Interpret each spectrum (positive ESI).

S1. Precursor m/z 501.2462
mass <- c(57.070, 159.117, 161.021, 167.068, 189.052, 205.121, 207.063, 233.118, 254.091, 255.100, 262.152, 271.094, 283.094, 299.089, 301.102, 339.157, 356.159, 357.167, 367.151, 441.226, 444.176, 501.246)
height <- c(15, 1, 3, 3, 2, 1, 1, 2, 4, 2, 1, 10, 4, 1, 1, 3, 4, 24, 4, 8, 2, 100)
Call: C26H38NaO8+; most likely C26H38O8 as [M+Na]+. No structure assigned. (p = 0.96). It comes off at 7.0 min.
Peak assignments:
m/z 57.070 C4H9+
m/z 159.117 C12H15+
m/z 161.021 C7H6NaO3+
m/z 167.068 C7H12NaO3+
m/z 189.052 C9H10NaO3+
m/z 207.063 C9H12NaO4+
m/z 233.118 C14H17O3+
m/z 254.091 C14H15NaO3+•
m/z 255.100 C14H16NaO3+
m/z 271.094 C14H16NaO4+
m/z 283.094 C15H16NaO4+
m/z 299.089 C15H16NaO5+
m/z 339.157 C19H24NaO4+
m/z 356.159 C19H25NaO5+•
m/z 357.167 C19H26NaO5+
m/z 367.151 C20H24NaO5+
m/z 501.246 C26H38NaO8+ (precursor)

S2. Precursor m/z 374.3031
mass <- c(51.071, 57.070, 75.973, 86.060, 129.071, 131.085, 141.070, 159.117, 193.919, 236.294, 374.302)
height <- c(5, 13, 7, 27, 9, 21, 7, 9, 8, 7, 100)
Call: Composition C22H41NNaO2+; not identified further. This ion alone may not settle the call. (p = 0.96). It comes off at 7.1 min.
Peak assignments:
m/z 57.070 C4H9+
m/z 86.060 C4H8NO+
m/z 129.071 C10H9+
m/z 131.085 C10H11+
m/z 159.117 C12H15+
m/z 374.302 C22H41NNaO2+ (precursor)

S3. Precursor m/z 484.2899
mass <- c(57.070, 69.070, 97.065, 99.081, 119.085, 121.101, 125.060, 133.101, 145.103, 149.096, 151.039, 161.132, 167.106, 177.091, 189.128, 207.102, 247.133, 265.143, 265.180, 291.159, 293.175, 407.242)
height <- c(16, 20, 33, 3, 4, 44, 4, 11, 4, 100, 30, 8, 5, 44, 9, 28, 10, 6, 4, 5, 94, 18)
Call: C25H42NO8+; most likely C25H38O8 as [M+NH4]+. No structure assigned. (p = 0.92). It comes off at 7.2 min.
Peak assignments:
m/z 57.070 C4H9+
m/z 69.070 C5H9+
m/z 97.065 C6H9O+
m/z 121.101 C9H13+
m/z 125.060 C7H9O2+
m/z 133.101 C10H13+
m/z 149.096 C10H13O+
m/z 151.039 C8H7O3+
m/z 161.132 C12H17+
m/z 167.106 C10H15O2+
m/z 177.091 C11H13O2+
m/z 189.128 C13H17O+
m/z 207.102 C12H15O3+
m/z 247.133 C15H19O3+
m/z 265.143 C15H21O4+
m/z 265.180 C16H25O3+
m/z 291.159 C17H23O4+
m/z 293.175 C17H25O4+
m/z 407.242 C23H35O6+

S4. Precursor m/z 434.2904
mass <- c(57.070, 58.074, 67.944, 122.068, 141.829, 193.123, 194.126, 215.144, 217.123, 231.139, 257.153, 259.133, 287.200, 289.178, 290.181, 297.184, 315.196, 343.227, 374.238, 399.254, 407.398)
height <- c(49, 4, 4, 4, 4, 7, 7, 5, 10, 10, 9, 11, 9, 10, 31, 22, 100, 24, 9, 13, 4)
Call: C25H40NO5+; most likely C25H36O5 as [M+NH4]+. No structure assigned. (p = 0.96). It comes off at 7.4 min.
Peak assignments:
m/z 57.070 C4H9+
m/z 193.123 C12H17O2+
m/z 217.123 C14H17O2+
m/z 257.153 C17H21O2+
m/z 259.133 C16H19O3+
m/z 287.200 C19H27O2+
m/z 315.196 C20H27O3+
m/z 343.227 C22H31O3+
m/z 399.254 C25H35O4+

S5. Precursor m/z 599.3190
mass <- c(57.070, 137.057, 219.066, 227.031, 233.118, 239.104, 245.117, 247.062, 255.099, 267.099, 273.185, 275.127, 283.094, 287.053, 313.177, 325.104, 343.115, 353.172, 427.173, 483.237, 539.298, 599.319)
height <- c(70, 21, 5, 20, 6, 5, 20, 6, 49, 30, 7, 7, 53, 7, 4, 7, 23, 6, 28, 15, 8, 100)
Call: C32H48NaO9+; most likely C32H48O9 as [M+Na]+. No structure assigned. (p = 0.96). It comes off at 7.4 min.
Peak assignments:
m/z 57.070 C4H9+
m/z 137.057 C6H10NaO2+
m/z 219.066 C12H11O4+
m/z 227.031 C11H8NaO4+
m/z 233.118 C14H17O3+
m/z 239.104 C14H16NaO2+
m/z 245.117 C15H17O3+
m/z 255.099 C14H16NaO3+
m/z 267.099 C15H16NaO3+
m/z 273.185 C18H25O2+
m/z 283.094 C15H16NaO4+
m/z 287.053 C13H12NaO6+
m/z 313.177 C18H26NaO3+
m/z 325.104 C17H18NaO5+
m/z 343.115 C17H20NaO6+
m/z 353.172 C20H26NaO4+
m/z 427.173 C22H28NaO7+
m/z 483.237 C26H36NaO7+
m/z 539.298 C30H44NaO7+
m/z 599.319 C32H48NaO9+ (precursor)

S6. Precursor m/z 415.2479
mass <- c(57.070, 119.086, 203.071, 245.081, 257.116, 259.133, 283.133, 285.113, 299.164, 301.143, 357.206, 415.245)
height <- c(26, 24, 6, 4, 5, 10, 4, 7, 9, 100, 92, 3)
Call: Ion formula probably C25H35O5+. (p = 0.52). It comes off at 7.4 min.
Peak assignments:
m/z 57.070 C4H9+
m/z 119.086 C9H11+
m/z 203.071 C12H11O3+
m/z 245.081 C14H13O4+
m/z 257.116 C16H17O3+
m/z 259.133 C16H19O3+
m/z 285.113 C17H17O4+
m/z 299.164 C19H23O3+
m/z 301.143 C18H21O4+
m/z 357.206 C22H29O4+
m/z 415.245 C25H35O5+ (precursor)

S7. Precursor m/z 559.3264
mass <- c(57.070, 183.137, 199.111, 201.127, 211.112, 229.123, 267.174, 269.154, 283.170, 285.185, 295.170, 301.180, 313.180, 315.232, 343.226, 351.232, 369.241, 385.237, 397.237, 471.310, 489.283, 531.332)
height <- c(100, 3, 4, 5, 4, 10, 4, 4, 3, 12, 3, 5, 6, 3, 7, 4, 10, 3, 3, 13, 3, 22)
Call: Composition C32H47O8+; not identified further. (p = 0.97). It comes off at 7.5 min.
Peak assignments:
m/z 57.070 C4H9+
m/z 201.127 C14H17O+
m/z 211.112 C15H15O+
m/z 229.123 C15H17O2+
m/z 267.174 C19H23O+
m/z 269.154 C18H21O2+
m/z 285.185 C19H25O2+
m/z 301.180 C19H25O3+
m/z 313.180 C20H25O3+
m/z 343.226 C22H31O3+
m/z 369.241 C24H33O3+
m/z 471.310 C29H43O5+
m/z 531.332 C31H47O7+

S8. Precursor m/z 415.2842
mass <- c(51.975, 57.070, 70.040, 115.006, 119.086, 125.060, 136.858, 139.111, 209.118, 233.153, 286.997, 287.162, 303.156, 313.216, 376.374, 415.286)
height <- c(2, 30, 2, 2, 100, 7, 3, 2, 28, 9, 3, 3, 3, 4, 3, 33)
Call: Ion formula probably C26H39O4+. (p = 0.81). It comes off at 7.6 min.
Peak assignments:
m/z 57.070 C4H9+
m/z 119.086 C9H11+
m/z 125.060 C7H9O2+
m/z 209.118 C12H17O3+
m/z 233.153 C15H21O2+
m/z 313.216 C21H29O2+
m/z 415.286 C26H39O4+ (precursor)

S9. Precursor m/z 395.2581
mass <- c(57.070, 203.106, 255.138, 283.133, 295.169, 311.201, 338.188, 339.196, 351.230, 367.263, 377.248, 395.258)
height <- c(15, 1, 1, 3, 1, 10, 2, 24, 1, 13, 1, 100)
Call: Ion formula probably C26H35O3+. (p = 0.54). It comes off at 7.7 min.
Peak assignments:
m/z 57.070 C4H9+
m/z 283.133 C18H19O3+
m/z 311.201 C21H27O2+
m/z 339.196 C22H27O3+
m/z 367.263 C25H35O2+
m/z 395.258 C26H35O3+ (precursor)

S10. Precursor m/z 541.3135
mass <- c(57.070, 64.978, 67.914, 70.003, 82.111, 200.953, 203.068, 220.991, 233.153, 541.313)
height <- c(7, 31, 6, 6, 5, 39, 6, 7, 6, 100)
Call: Unassigned. It comes off at 7.7 min.

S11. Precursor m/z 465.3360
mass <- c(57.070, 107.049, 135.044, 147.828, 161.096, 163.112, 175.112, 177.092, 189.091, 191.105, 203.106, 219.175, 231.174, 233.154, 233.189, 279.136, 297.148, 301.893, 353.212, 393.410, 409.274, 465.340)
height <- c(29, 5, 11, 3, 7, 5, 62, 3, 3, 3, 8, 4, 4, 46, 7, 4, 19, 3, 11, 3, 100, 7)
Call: C31H45O3+; most likely C31H44O3 as [M+H]+. No structure assigned. (p = 0.90). It comes off at 7.8 min.
Peak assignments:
m/z 57.070 C4H9+
m/z 107.049 C7H7O+
m/z 135.044 C8H7O2+
m/z 161.096 C11H13O+
m/z 163.112 C11H15O+
m/z 175.112 C12H15O+
m/z 203.106 C13H15O2+
m/z 231.174 C16H23O+
m/z 233.154 C15H21O2+
m/z 233.189 C16H25O+
m/z 297.148 C19H21O3+
m/z 353.212 C23H29O3+
m/z 409.274 C27H37O3+
m/z 465.340 C31H45O3+ (precursor)

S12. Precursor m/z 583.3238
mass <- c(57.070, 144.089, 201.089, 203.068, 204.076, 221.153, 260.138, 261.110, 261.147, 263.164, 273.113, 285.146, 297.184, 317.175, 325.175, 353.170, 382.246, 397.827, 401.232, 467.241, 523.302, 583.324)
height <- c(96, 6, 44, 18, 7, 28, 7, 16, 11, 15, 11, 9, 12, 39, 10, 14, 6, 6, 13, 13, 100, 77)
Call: C32H48NaO8+; most likely C32H48O8 as [M+Na]+. No structure assigned. (p = 0.96). It comes off at 7.8 min.
Peak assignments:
m/z 57.070 C4H9+
m/z 201.089 C11H14NaO2+
m/z 203.068 C10H12NaO3+
m/z 221.153 C14H21O2+
m/z 261.110 C13H18NaO4+
m/z 261.147 C14H22NaO3+
m/z 263.164 C16H23O3+
m/z 273.113 C16H17O4+
m/z 285.146 C16H22NaO3+
m/z 297.184 C20H25O2+
m/z 317.175 C19H25O4+
m/z 401.232 C24H33O5+
m/z 467.241 C26H36NaO6+
m/z 523.302 C30H44NaO6+
m/z 583.324 C32H48NaO8+ (precursor)

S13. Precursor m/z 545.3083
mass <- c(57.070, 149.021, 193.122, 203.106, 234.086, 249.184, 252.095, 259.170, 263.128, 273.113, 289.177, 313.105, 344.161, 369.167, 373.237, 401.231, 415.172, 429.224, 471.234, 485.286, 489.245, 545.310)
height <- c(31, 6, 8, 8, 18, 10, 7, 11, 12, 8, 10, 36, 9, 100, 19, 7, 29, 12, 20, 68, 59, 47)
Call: C29H46NaO8+; most likely C29H46O8 as [M+Na]+. No structure assigned. (p = 0.96). It comes off at 7.9 min.
Peak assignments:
m/z 57.070 C4H9+
m/z 149.021 C6H6NaO3+
m/z 193.122 C12H17O2+
m/z 203.106 C13H15O2+
m/z 234.086 C11H15NaO4+•
m/z 249.184 C16H25O2+
m/z 259.170 C17H23O2+
m/z 263.128 C15H19O4+
m/z 273.113 C16H17O4+
m/z 289.177 C16H26NaO3+
m/z 313.105 C16H18NaO5+
m/z 369.167 C20H26NaO5+
m/z 373.237 C23H33O4+
m/z 401.231 C22H34NaO5+
m/z 415.172 C21H28NaO7+
m/z 429.224 C23H34NaO6+
m/z 471.234 C25H36NaO7+
m/z 485.286 C27H42NaO6+
m/z 489.245 C25H38NaO8+
m/z 545.310 C29H46NaO8+ (precursor)

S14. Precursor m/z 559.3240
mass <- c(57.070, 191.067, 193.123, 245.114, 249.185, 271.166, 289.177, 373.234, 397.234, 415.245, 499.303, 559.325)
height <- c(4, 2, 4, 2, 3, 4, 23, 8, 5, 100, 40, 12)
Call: C30H48NaO8+; most likely C30H48O8 as [M+Na]+. No structure assigned. (p = 0.98). It comes off at 8.0 min.
Peak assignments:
m/z 57.070 C4H9+
m/z 289.177 C16H26NaO3+
m/z 373.234 C21H34NaO4+
m/z 397.234 C23H34NaO4+
m/z 415.245 C23H36NaO5+
m/z 499.303 C28H44NaO6+
m/z 559.325 C30H48NaO8+ (precursor)

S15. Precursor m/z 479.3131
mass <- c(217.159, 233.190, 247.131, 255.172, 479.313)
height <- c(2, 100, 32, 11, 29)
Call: Composition C29H44NaO4+; not identified further. This ion alone may not settle the call. (p = 0.92). It comes off at 8.0 min.
Peak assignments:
m/z 233.190 C16H25O+
m/z 247.131 C13H20NaO3+
m/z 255.172 C16H24NaO+
m/z 479.313 C29H44NaO4+ (precursor)

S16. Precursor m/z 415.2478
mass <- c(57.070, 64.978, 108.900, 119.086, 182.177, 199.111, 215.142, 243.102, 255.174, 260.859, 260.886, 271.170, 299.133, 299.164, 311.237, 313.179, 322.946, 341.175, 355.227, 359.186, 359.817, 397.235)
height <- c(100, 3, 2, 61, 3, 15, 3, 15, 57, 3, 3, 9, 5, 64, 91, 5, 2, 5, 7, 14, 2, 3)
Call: Composition C25H35O5+; not identified further. Class: Benzene and substituted derivatives. (p = 0.96). It comes off at 8.1 min.
Peak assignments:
m/z 57.070 C4H9+
m/z 119.086 C9H11+
m/z 199.111 C14H15O+
m/z 243.102 C15H15O3+
m/z 255.174 C18H23O+
m/z 271.170 C18H23O2+
m/z 299.164 C19H23O3+
m/z 311.237 C22H31O+
m/z 313.179 C20H25O3+
m/z 341.175 C21H25O4+
m/z 355.227 C23H31O3+
m/z 359.186 C21H27O5+

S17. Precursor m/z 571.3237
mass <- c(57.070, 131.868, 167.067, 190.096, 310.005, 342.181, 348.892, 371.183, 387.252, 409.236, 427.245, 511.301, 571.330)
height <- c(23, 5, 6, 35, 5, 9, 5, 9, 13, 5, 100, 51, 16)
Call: C31H48NaO8+; most likely C31H48O8 as [M+Na]+. No structure assigned. (p = 0.98). It comes off at 8.1 min.
Peak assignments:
m/z 57.070 C4H9+
m/z 167.067 C7H12NaO3+
m/z 371.183 C20H28NaO5+
m/z 409.236 C24H34NaO4+
m/z 427.245 C24H36NaO5+
m/z 511.301 C29H44NaO6+
m/z 571.330 C31H48NaO8+ (precursor)

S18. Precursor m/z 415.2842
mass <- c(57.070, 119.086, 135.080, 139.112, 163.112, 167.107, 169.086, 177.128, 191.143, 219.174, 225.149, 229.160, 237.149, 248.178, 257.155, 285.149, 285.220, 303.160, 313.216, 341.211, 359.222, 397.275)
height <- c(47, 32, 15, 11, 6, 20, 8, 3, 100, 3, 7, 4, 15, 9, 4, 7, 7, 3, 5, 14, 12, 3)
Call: Composition C26H39O4+; not identified further. (p = 0.98). It comes off at 8.2 min.
Peak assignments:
m/z 57.070 C4H9+
m/z 119.086 C9H11+
m/z 135.080 C9H11O+
m/z 139.112 C9H15O+
m/z 163.112 C11H15O+
m/z 167.107 C10H15O2+
m/z 169.086 C9H13O3+
m/z 191.143 C13H19O+
m/z 225.149 C13H21O3+
m/z 237.149 C14H21O3+
m/z 285.149 C18H21O3+
m/z 285.220 C20H29O+
m/z 313.216 C21H29O2+
m/z 341.211 C22H29O3+
m/z 359.222 C22H31O4+

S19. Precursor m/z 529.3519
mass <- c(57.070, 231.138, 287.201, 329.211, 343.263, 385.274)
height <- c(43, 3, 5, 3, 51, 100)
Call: Composition C32H49O6+; not identified further. This ion alone may not settle the call. (p = 0.94). It comes off at 8.2 min.
Peak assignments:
m/z 57.070 C4H9+
m/z 287.201 C19H27O2+
m/z 343.263 C23H35O2+
m/z 385.274 C25H37O3+

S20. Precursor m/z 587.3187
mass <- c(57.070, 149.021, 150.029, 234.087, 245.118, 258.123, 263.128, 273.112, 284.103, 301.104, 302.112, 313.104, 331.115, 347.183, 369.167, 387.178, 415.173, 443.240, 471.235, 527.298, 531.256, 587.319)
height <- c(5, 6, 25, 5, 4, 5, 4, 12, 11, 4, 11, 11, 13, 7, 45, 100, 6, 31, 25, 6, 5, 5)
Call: C31H48NaO9+; most likely C31H48O9 as [M+Na]+. No structure assigned. (p = 0.97). It comes off at 8.4 min.
Peak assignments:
m/z 57.070 C4H9+
m/z 149.021 C6H6NaO3+
m/z 263.128 C15H19O4+
m/z 273.112 C16H17O4+
m/z 284.103 C15H17NaO4+•
m/z 302.112 C15H19NaO5+•
m/z 313.104 C16H18NaO5+
m/z 331.115 C16H20NaO6+
m/z 347.183 C18H28NaO5+
m/z 369.167 C20H26NaO5+
m/z 387.178 C20H28NaO6+
m/z 415.173 C21H28NaO7+
m/z 443.240 C24H36NaO6+
m/z 471.235 C25H36NaO7+
m/z 527.298 C29H44NaO7+
m/z 531.256 C27H40NaO9+
m/z 587.319 C31H48NaO9+ (precursor)

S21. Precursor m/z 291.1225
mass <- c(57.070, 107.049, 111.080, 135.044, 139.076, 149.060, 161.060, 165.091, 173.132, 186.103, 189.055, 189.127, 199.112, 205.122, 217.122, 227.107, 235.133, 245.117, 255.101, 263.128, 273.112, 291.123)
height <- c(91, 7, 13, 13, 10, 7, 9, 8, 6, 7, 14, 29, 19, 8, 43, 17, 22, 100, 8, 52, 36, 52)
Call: Composition C16H19O5+; not identified further. (p = 1.00). It comes off at 8.4 min.
Peak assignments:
m/z 57.070 C4H9+
m/z 107.049 C7H7O+
m/z 111.080 C7H11O+
m/z 135.044 C8H7O2+
m/z 139.076 C8H11O2+
m/z 149.060 C9H9O2+
m/z 161.060 C10H9O2+
m/z 165.091 C10H13O2+
m/z 173.132 C13H17+
m/z 189.055 C11H9O3+
m/z 189.127 C13H17O+
m/z 199.112 C14H15O+
m/z 205.122 C13H17O2+
m/z 217.122 C14H17O2+
m/z 227.107 C15H15O2+
m/z 235.133 C14H19O3+
m/z 245.117 C15H17O3+
m/z 255.101 C16H15O3+
m/z 263.128 C15H19O4+
m/z 273.112 C16H17O4+
m/z 291.123 C16H19O5+ (precursor)

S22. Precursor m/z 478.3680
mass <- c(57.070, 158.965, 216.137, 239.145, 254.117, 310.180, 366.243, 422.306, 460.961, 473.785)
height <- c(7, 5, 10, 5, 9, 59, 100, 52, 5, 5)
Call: Ion formula probably C32H48NO2+. (p = 0.59). It comes off at 8.6 min.
Peak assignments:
m/z 57.070 C4H9+
m/z 254.117 C16H16NO2+
m/z 310.180 C20H24NO2+
m/z 366.243 C24H32NO2+
m/z 422.306 C28H40NO2+

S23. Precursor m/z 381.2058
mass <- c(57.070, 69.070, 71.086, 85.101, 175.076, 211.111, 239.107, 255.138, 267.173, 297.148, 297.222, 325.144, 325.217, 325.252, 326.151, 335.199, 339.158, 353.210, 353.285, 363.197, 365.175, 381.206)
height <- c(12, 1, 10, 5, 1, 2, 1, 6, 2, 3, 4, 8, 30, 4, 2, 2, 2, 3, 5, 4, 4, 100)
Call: Ion formula probably C24H29O4+. (p = 0.85). It comes off at 8.8 min.
Peak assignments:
m/z 57.070 C4H9+
m/z 69.070 C5H9+
m/z 71.086 C5H11+
m/z 85.101 C6H13+
m/z 175.076 C11H11O2+
m/z 211.111 C15H15O+
m/z 239.107 C16H15O2+
m/z 255.138 C17H19O2+
m/z 267.173 C19H23O+
m/z 297.148 C19H21O3+
m/z 297.222 C21H29O+
m/z 325.144 C20H21O4+
m/z 325.217 C22H29O2+
m/z 335.199 C23H27O2+
m/z 353.210 C23H29O3+
m/z 363.197 C24H27O3+
m/z 365.175 C23H25O4+
m/z 381.206 C24H29O4+ (precursor)

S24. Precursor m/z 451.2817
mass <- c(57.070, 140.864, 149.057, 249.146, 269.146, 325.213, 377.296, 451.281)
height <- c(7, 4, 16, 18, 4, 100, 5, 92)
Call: Composition C27H40NaO4+; not identified further. This ion alone may not settle the call. (p = 0.90). It comes off at 8.9 min.
Peak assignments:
m/z 57.070 C4H9+
m/z 149.057 C7H10NaO2+
m/z 249.146 C13H22NaO3+
m/z 325.213 C20H30NaO2+
m/z 451.281 C27H40NaO4+ (precursor)

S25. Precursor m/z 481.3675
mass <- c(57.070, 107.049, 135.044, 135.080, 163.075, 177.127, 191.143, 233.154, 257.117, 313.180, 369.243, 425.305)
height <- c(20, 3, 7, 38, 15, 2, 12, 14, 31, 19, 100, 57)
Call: Ion formula probably C32H49O3+. (p = 0.69). It comes off at 8.9 min.
Peak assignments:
m/z 57.070 C4H9+
m/z 135.044 C8H7O2+
m/z 135.080 C9H11O+
m/z 163.075 C10H11O2+
m/z 191.143 C13H19O+
m/z 233.154 C15H21O2+
m/z 257.117 C16H17O3+
m/z 313.180 C20H25O3+
m/z 369.243 C24H33O3+
m/z 425.305 C28H41O3+

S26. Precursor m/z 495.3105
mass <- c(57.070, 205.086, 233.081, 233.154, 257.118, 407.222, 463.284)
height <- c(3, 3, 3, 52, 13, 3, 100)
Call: Ion formula probably C31H43O5+. (p = 0.77). It comes off at 9.0 min.
Peak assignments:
m/z 233.154 C15H21O2+
m/z 257.118 C16H17O3+
m/z 463.284 C30H39O4+

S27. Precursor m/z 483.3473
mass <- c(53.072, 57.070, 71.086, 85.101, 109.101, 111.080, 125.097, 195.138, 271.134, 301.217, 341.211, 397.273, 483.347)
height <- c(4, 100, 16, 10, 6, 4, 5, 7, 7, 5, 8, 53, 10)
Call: Composition C31H47O4+; not identified further. (p = 0.99). It comes off at 9.1 min.
Peak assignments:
m/z 57.070 C4H9+
m/z 71.086 C5H11+
m/z 85.101 C6H13+
m/z 109.101 C8H13+
m/z 111.080 C7H11O+
m/z 125.097 C8H13O+
m/z 195.138 C12H19O2+
m/z 271.134 C17H19O3+
m/z 301.217 C20H29O2+
m/z 341.211 C22H29O3+
m/z 397.273 C26H37O3+
m/z 483.347 C31H47O4+ (precursor)

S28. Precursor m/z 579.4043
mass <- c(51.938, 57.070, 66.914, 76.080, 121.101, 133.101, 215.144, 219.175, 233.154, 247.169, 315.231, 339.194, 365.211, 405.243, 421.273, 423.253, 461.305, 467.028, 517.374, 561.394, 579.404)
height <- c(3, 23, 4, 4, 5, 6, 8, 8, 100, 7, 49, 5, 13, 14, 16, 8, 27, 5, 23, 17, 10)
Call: Ion formula probably C37H55O5+. (p = 0.72). It comes off at 9.6 min.
Peak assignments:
m/z 57.070 C4H9+
m/z 121.101 C9H13+
m/z 133.101 C10H13+
m/z 215.144 C15H19O+
m/z 219.175 C15H23O+
m/z 233.154 C15H21O2+
m/z 247.169 C16H23O2+
m/z 315.231 C21H31O2+
m/z 365.211 C24H29O3+
m/z 405.243 C27H33O3+
m/z 421.273 C28H37O3+
m/z 423.253 C27H35O4+
m/z 461.305 C31H41O3+
m/z 561.394 C37H53O4+
m/z 579.404 C37H55O5+ (precursor)

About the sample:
Source given for the study: environmental samples
Acquired on: Q Exactive
Study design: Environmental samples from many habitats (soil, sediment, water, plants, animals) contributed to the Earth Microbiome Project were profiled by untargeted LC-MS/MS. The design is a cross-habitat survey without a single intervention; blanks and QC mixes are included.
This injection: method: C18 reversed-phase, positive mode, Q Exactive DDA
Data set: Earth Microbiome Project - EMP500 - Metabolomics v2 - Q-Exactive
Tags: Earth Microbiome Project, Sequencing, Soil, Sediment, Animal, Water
